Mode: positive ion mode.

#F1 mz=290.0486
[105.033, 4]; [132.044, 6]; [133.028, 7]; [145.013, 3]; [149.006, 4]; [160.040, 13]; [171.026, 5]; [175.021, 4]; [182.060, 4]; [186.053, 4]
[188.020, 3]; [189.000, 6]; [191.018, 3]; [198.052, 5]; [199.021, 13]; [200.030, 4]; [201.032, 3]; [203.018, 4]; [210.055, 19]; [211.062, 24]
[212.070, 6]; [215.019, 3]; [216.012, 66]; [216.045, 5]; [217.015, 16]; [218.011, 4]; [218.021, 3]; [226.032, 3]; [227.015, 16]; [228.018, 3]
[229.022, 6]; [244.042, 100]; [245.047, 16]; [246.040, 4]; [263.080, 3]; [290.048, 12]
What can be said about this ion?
C14H12NO4S+; most likely C14H11NO4S as [M+H]+. No structure assigned. Class: Naphthalenes. (p = 0.97). RT 275 s.
Candidates for C14H11NO4S [M+H]+, with the chance of each: 20% O=C1C2=C(SCCC(C(=O)O)N2)C(=O)c2ccccc21 (in silico) | 80% other
Peaks: 105.033 C7H5O+ | 132.044 C8H6NO+ | 133.028 C8H5O2+ | 160.040 C9H6NO2+ | 171.026 C11H7S+ | 175.021 C10H7OS+ | 182.060 C12H8NO+ | 199.021 C12H7OS+ | 210.055 C13H8NO2+ | 211.062 C13H9NO2+• | 212.070 C13H10NO2+ | 216.012 C11H6NO2S+ | 227.015 C13H7O2S+ | 244.042 C13H10NO2S+ | 290.048 C14H12NO4S+ (precursor)

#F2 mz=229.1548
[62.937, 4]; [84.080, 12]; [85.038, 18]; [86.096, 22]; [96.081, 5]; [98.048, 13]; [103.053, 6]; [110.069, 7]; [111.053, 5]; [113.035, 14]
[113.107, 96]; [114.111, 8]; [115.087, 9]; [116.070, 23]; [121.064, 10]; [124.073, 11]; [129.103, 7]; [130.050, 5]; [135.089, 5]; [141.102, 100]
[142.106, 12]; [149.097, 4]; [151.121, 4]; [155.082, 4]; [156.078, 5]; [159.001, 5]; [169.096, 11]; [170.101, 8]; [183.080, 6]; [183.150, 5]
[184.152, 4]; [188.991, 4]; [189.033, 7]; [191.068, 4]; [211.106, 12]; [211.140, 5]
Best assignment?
C11H21N2O3+; most likely C11H20N2O3 as [M+H]+. No structure assigned. (p = 0.94). RT 45 s.
Peaks: 84.080 C5H10N+ | 86.096 C5H12N+ | 96.081 C6H10N+ | 113.035 C4H5N2O2+ | 113.107 C6H13N2+ | 115.087 C5H11N2O+ | 116.070 C5H10NO2+ | 121.064 C8H9O+ | 130.050 C5H8NO3+ | 141.102 C7H13N2O+ | 149.097 C10H13O+ | 169.096 C8H13N2O2+ | 183.150 C10H19N2O+

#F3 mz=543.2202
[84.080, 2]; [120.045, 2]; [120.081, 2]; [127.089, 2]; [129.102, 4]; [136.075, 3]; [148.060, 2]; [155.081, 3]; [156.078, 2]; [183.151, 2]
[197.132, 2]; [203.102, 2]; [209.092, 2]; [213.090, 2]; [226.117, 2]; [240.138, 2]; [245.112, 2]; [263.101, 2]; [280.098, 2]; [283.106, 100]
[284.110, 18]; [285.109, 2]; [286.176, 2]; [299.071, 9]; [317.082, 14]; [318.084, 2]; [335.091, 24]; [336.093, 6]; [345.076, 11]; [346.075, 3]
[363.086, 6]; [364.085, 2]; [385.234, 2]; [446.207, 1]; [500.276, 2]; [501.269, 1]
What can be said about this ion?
Composition C28H32N4NaO6+; not identified further. Class: Carboxylic acids and derivatives. (p = 0.98). RT 93 s.
Peaks: 299.071 C20H11O3+ | 317.082 C20H13O4+ | 345.076 C21H13O5+ | 363.086 C21H15O6+

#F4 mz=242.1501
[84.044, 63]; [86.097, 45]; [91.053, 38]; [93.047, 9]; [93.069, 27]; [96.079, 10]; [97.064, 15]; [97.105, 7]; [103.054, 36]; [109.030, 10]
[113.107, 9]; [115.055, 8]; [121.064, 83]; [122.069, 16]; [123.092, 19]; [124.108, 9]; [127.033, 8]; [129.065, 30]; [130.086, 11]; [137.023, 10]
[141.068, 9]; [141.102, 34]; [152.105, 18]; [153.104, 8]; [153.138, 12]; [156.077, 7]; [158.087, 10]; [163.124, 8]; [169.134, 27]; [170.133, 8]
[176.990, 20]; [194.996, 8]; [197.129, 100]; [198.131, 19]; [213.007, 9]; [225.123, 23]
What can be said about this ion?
Tentative composition C11H20N3O3+. (p = 0.59). RT 67 s.
Candidates for C11H19N3O3 [M+H]+, with the chance of each: 20% CC(C)CC1NC(=O)C(CCC(N)=O)NC1=O | 5% CC(C)CC(NC(=O)C1CCC(=O)N1)C(N)=O | 75% other
Peaks: 84.044 C4H6NO+ | 86.097 C5H12N+ | 91.053 C7H7+ | 93.069 C7H9+ | 97.064 C6H9O+ | 103.054 C8H7+ | 113.107 C6H13N2+ | 115.055 C9H7+ | 121.064 C8H9O+ | 123.092 C7H11N2+ | 129.065 C5H9N2O2+ | 130.086 C6H12NO2+ | 141.102 C7H13N2O+ | 153.138 C9H17N2+ | 156.077 C6H10N3O2+ | 169.134 C9H17N2O+ | 197.129 C10H17N2O2+ | 225.123 C11H17N2O3+

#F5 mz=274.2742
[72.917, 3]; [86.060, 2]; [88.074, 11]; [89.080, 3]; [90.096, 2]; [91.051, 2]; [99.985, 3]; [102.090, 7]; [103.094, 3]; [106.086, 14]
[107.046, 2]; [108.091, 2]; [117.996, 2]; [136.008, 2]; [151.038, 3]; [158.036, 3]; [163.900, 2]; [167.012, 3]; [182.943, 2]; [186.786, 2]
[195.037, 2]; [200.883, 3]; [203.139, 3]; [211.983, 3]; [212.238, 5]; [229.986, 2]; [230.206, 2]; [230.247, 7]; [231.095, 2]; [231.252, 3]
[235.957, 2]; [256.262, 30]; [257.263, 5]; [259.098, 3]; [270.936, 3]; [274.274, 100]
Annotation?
Composition C16H36NO2+; not identified further. (p = 0.99). RT 318 s.
Candidates, with the chance of each: 30% Palmitic acid, CCCCCCCCCCCCCCCC(=O)O as [M+NH4]+ | 21% Lauryldiethanolamine, CCCCCCCCCCCCN(CCO)CCO as [M+H]+ | 9% Methyl pentadecanoate, CCCCCCCCCCCCCCC(=O)OC as [M+NH4]+ | 40% other
Peaks: 86.060 C4H8NO+ | 102.090 C5H12NO+ | 106.086 C4H12NO2+ | 230.247 C14H32NO+ | 256.262 C16H34NO+ | 274.274 C16H36NO2+ (precursor)

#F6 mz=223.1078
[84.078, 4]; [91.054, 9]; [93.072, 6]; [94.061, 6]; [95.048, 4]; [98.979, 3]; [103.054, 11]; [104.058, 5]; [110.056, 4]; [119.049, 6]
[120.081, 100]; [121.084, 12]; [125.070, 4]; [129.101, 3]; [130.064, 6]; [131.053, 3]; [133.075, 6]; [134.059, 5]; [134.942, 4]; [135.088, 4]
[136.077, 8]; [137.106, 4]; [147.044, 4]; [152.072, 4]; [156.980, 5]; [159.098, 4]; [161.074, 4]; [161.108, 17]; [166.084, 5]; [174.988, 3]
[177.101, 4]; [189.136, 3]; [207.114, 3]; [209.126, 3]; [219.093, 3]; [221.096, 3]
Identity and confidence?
C11H15N2O3+; most likely C11H14N2O3 as [M+H]+. No structure assigned. (p = 0.99). RT 55 s.
Candidates for C11H14N2O3 [M+H]+, with the chance of each: 35% Glycyl-phenylalanine, NCC(=O)NC(Cc1ccccc1)C(=O)O | 5% 2-(methylcarbamoylamino)-3-phenylpropanoic acid, CNC(=O)NC(Cc1ccccc1)C(=O)O | 60% other
Peaks: 91.054 C7H7+ | 103.054 C8H7+ | 119.049 C8H7O+ | 120.081 C8H10N+ | 125.070 C6H9N2O+ | 134.059 C8H8NO+ | 161.108 C10H13N2+

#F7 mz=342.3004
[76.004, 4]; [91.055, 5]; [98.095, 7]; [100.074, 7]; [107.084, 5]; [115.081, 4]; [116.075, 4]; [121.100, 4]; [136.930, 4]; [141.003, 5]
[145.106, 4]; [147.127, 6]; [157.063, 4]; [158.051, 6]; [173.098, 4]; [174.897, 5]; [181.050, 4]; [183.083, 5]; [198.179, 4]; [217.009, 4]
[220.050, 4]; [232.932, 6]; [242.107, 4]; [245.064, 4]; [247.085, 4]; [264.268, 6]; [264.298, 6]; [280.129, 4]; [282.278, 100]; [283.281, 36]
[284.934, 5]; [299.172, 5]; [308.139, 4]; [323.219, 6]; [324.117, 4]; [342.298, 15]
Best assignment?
Composition C20H40NO3+; not identified further. (p = 0.98). RT 361 s.
Peaks: 91.055 C7H7+ | 264.268 C18H34N+ | 282.278 C18H36NO+ | 342.298 C20H40NO3+ (precursor)

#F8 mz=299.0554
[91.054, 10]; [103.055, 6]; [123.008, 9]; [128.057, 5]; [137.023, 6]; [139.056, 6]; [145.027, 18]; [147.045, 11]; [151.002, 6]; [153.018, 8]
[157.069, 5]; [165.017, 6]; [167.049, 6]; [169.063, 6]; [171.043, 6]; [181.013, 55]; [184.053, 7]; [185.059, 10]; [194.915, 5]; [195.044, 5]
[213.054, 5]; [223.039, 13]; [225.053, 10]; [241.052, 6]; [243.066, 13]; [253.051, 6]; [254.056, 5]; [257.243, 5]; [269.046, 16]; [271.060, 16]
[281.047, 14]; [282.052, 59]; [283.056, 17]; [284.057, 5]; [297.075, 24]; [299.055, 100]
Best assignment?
C16H11O6+; most likely C16H10O6 as [M+H]+. No structure assigned. (p = 0.97). RT 313 s.
Candidates for C16H10O6 [M+H]+, with the chance of each: 36% Irisone B, O=c1c(-c2ccccc2O)coc2cc3c(c(O)c12)OCO3 | 64% other
Peaks: 103.055 C8H7+ | 137.023 C7H5O3+ | 153.018 C7H5O4+ | 165.017 C8H5O4+ | 167.049 C12H7O+ | 171.043 C11H7O2+ | 181.013 C8H5O5+ | 184.053 C12H8O2+• | 185.059 C12H9O2+ | 195.044 C13H7O2+ | 213.054 C13H9O3+ | 243.066 C14H11O4+ | 271.060 C15H11O5+ | 282.052 C16H10O5+• | 299.055 C16H11O6+ (precursor)

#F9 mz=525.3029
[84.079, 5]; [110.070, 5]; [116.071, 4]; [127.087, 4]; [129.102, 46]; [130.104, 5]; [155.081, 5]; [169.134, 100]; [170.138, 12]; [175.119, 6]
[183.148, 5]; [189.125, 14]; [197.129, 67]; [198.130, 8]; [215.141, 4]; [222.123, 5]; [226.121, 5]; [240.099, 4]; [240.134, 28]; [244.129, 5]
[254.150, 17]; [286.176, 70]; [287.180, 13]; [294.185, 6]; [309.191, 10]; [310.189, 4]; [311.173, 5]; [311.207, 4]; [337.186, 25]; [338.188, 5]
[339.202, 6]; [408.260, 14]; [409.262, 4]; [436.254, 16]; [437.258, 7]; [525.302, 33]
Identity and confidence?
C24H41N6O7+; most likely C24H40N6O7 as [M+H]+. No structure assigned. Class: Polypeptides. (p = 0.95). RT 53 s.
Peaks: 127.087 C6H11N2O+ | 129.102 C6H13N2O+ | 155.081 C7H11N2O2+ | 169.134 C9H17N2O+ | 175.119 C6H15N4O2+ | 183.148 C10H19N2O+ | 197.129 C10H17N2O2+ | 222.123 C11H16N3O2+ | 240.134 C11H18N3O3+ | 244.129 C10H18N3O4+ | 254.150 C12H20N3O3+ | 286.176 C13H24N3O4+ | 337.186 C16H25N4O4+ | 339.202 C16H27N4O4+ | 408.260 C20H34N5O4+ | 436.254 C21H34N5O5+ | 525.302 C24H41N6O7+ (precursor)

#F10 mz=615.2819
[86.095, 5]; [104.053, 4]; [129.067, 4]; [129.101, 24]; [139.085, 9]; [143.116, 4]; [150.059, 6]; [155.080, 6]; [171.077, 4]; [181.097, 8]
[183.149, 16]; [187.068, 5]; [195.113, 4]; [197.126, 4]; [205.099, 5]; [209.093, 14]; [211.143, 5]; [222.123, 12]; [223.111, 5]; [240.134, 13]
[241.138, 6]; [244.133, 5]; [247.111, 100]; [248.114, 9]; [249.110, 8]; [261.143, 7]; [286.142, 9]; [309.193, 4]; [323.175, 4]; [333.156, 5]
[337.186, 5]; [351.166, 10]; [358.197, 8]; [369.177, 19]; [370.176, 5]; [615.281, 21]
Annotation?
C26H43N6O9S+; most likely C26H42N6O9S as [M+H]+. No structure assigned. (p = 0.91). RT 88 s.
Candidates for C26H42N6O9S [M+H]+, with the chance of each: 21% CSCCC(NC(=O)C1CCCN1C(=O)C(CCC(=O)O)NC(=O)C(CCCCN)NC(=O)C1CCC(=O)N1)C(=O)O (in silico) | 79% other
Peaks: 104.053 C4H10NS+ | 129.101 C6H13N2O+ | 150.059 C5H12NO2S+ | 171.077 C7H11N2O3+ | 181.097 C9H13N2O2+ | 183.149 C10H19N2O+ | 195.113 C10H15N2O2+ | 211.143 C11H19N2O2+ | 222.123 C11H16N3O2+ | 240.134 C11H18N3O3+ | 244.133 C15H18NO2+ | 358.197 C16H28N3O6+ | 369.177 C16H25N4O6+ | 615.281 C26H43N6O9S+ (precursor)

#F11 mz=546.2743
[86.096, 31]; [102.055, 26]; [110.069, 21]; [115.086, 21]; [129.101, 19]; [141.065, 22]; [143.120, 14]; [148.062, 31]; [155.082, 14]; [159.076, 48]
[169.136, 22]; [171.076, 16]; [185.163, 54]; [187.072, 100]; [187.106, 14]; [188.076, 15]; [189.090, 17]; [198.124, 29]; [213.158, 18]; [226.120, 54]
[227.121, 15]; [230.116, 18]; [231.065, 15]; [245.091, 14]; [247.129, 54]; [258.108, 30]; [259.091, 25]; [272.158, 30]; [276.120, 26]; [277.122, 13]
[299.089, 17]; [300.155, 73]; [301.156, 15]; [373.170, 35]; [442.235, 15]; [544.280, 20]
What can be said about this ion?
C23H40N5O10+; most likely C23H39N5O10 as [M+H]+. No structure assigned. (p = 0.91). RT 120 s.
Peaks: 86.096 C5H12N+ | 102.055 C4H8NO2+ | 115.086 C5H11N2O+ | 141.065 C6H9N2O2+ | 148.062 C6H6N5+ | 155.082 C7H11N2O2+ | 159.076 C6H11N2O3+ | 171.076 C7H11N2O3+ | 187.072 C7H11N2O4+ | 189.090 C12H13O2+ | 198.124 C9H16N3O2+ | 247.129 C10H19N2O5+ | 258.108 C10H16N3O5+ | 277.122 C19H17O2+ | 299.089 C15H13N3O4+• | 300.155 C13H22N3O5+ | 373.170 C15H25N4O7+

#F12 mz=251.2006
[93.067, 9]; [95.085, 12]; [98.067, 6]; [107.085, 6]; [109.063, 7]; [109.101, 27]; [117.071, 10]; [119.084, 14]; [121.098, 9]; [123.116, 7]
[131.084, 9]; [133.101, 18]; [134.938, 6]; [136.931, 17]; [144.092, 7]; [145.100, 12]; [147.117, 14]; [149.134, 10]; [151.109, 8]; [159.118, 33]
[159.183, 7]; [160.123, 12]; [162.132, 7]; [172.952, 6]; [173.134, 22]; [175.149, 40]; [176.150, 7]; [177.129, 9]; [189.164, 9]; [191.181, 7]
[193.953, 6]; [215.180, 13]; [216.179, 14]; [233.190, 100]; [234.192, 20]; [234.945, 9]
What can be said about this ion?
Composition C16H27O2+; not identified further. (p = 0.99). RT 334 s.
Peaks: 95.085 C7H11+ | 107.085 C8H11+ | 109.101 C8H13+ | 119.084 C9H11+ | 123.116 C9H15+ | 133.101 C10H13+ | 147.117 C11H15+ | 189.164 C14H21+ | 215.180 C16H23+ | 233.190 C16H25O+

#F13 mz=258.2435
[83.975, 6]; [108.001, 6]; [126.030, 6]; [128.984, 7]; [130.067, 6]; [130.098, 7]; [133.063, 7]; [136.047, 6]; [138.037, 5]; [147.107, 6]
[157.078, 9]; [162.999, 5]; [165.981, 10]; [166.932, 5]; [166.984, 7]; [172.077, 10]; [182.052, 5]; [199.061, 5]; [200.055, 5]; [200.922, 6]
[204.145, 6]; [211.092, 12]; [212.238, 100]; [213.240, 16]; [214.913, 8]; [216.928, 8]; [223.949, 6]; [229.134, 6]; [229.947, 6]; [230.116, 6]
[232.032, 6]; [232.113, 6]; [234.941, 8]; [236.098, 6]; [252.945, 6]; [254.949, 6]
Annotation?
Composition C15H32NO2+; not identified further. (p = 0.94). RT 332 s.
Peaks: 212.238 C14H30N+

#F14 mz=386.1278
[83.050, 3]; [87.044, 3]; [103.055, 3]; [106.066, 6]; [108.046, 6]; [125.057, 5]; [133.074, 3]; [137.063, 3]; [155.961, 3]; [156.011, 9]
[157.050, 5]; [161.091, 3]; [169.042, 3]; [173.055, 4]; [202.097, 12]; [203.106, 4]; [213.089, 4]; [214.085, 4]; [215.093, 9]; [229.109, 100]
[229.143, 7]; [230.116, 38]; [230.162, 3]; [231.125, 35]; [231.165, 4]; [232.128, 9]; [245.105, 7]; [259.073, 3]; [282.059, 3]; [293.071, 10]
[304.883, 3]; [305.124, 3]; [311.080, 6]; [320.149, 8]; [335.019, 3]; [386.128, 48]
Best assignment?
C18H20N5O3S+; most likely C18H19N5O3S as [M+H]+. No structure assigned. Class: Benzene and substituted derivatives. (p = 0.94). RT 324 s.
Candidates for C18H19N5O3S [M+H]+, with the chance of each: 11% Nc1ccc(S(=O)(=O)Nc2nc3ccccc3nc2N2CCOCC2)cc1 | 89% other
Peaks: 156.011 C6H6NO2S+ | 157.050 C8H5N4+ | 202.097 C11H12N3O+ | 215.093 C11H11N4O+ | 229.109 C12H13N4O+ | 229.143 C13H17N4+ | 230.116 C12H14N4O+• | 293.071 C12H13N4O3S+ | 320.149 C18H18N5O+ | 386.128 C18H20N5O3S+ (precursor)

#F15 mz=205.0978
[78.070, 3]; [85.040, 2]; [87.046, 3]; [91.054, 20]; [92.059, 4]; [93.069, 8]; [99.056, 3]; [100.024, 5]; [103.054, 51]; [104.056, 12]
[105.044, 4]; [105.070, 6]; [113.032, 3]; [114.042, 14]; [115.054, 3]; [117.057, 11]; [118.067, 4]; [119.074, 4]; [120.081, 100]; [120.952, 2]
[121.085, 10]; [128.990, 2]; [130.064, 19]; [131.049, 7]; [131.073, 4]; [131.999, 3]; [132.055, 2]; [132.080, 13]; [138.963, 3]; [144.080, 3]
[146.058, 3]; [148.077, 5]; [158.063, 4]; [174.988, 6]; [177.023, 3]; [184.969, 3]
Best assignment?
Composition C11H13N2O2+; not identified further. (p = 0.97). RT 84 s.
Peaks: 91.054 C7H7+ | 93.069 C7H9+ | 103.054 C8H7+ | 105.070 C8H9+ | 117.057 C8H7N+• | 120.081 C8H10N+ | 131.049 C9H7O+ | 132.080 C9H10N+

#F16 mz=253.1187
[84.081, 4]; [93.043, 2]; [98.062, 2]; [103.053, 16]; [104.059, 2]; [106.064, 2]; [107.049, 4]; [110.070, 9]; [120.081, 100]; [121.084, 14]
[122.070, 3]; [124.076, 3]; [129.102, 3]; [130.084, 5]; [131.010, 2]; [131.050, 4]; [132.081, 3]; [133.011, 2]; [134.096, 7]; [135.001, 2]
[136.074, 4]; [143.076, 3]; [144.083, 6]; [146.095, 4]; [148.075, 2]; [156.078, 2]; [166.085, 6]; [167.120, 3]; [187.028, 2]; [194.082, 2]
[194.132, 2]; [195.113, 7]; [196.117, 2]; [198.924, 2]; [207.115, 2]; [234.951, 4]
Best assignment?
C12H17N2O4+; most likely C12H16N2O4 as [M+H]+. No structure assigned. (p = 0.94). RT 56 s.
Peaks: 84.081 C5H10N+ | 120.081 C8H10N+ | 134.096 C9H12N+ | 146.095 C10H12N+ | 166.085 C9H12NO2+ | 195.113 C10H15N2O2+

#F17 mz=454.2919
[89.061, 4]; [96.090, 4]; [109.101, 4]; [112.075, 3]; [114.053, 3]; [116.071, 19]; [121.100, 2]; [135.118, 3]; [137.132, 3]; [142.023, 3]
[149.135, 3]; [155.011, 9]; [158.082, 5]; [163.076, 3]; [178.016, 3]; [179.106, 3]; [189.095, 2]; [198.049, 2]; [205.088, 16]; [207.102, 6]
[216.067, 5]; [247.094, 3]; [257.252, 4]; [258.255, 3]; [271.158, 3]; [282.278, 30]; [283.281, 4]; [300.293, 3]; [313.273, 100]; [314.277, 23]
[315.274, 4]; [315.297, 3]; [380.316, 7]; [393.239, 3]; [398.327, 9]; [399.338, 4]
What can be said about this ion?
Lipid: LPE 16:0 (C21H44NO7P, [M+H]+). RT 388 s.
Peaks: 116.071 C5H10NO2+ | 155.011 C3H8O5P+ | 158.082 C7H12NO3+ | 207.102 C12H15O3+ | 282.278 C18H36NO+ | 313.273 C19H37O3+

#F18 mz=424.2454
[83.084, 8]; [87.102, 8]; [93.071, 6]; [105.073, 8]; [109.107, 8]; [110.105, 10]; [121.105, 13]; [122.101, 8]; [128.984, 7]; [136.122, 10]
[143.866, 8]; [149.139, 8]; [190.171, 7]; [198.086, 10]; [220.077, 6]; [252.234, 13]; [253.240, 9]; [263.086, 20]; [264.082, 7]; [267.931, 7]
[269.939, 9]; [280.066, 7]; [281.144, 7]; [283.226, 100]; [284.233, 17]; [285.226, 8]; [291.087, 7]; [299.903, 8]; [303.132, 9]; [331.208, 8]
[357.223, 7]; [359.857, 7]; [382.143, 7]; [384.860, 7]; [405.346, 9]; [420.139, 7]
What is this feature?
lysophosphatidylethanolamine; LPE 14:1; C19H38NO7P; [M+H]+. RT 334 s.
Peaks: 283.226 C17H31O3+

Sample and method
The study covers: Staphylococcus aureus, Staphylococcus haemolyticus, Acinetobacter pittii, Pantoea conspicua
Mass spectrometer: maXis
This injection: extract: 50% methanol; material: bacterial isolate extract; method: C18 reversed phase, positive mode, maXis Impact
Project: Metabolome vs Metagenome Project
Keywords: Bacteria, ISS
